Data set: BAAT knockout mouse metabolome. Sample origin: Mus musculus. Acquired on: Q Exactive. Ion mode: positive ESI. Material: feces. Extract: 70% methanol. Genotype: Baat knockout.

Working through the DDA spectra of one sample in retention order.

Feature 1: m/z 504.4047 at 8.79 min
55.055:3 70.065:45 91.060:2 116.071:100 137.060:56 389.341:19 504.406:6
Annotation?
Level 4: C31H53NO4 | [M+H]+.
Peak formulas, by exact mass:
m/z 70.065 C4H8N+
m/z 116.071 C5H10NO2+
m/z 137.060 C8H9O2+
m/z 389.341 C26H45O2+
m/z 504.406 C31H54NO4+ (precursor)

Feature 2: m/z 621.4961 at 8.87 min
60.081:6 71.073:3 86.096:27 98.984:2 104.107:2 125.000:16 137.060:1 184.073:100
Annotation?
[M+H]+ of SM 28:0;O2, C33H69N2O6P (rule-based lipid annotation).
Peak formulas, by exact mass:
m/z 60.081 C3H10N+
m/z 86.096 C5H12N+
m/z 125.000 C2H6O4P+
m/z 184.073 C5H15NO4P+

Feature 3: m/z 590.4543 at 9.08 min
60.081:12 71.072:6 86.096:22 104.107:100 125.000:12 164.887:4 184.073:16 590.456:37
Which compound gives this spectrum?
The ion is C32H65NO6P+. Likely class: Glycerophospholipids.
Peak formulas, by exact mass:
m/z 60.081 C3H10N+
m/z 86.096 C5H12N+
m/z 104.107 C5H14NO+
m/z 125.000 C2H6O4P+
m/z 184.073 C5H15NO4P+
m/z 590.456 C32H65NO6P+ (precursor)

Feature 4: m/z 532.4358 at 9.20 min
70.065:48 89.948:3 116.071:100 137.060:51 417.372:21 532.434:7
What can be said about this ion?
Best ion formula, uncertain: C33H58NO4+.
Peak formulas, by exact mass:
m/z 70.065 C4H8N+
m/z 116.071 C5H10NO2+
m/z 137.060 C8H9O2+
m/z 417.372 C28H49O2+
m/z 532.434 C33H58NO4+ (precursor)

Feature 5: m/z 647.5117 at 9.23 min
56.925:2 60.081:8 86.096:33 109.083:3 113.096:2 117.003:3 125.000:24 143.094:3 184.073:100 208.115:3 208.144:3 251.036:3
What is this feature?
Level 3: SM 30:1;O2 | C35H71N2O6P | [M+H]+.
Peak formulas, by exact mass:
m/z 60.081 C3H10N+
m/z 86.096 C5H12N+
m/z 125.000 C2H6O4P+
m/z 184.073 C5H15NO4P+

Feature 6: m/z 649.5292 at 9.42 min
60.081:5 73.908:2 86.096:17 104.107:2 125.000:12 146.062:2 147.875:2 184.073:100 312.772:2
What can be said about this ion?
[M+H]+ of SM 30:0;O2, C35H73N2O6P (rule-based lipid annotation).
Peak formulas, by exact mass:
m/z 60.081 C3H10N+
m/z 86.096 C5H12N+
m/z 125.000 C2H6O4P+
m/z 184.073 C5H15NO4P+
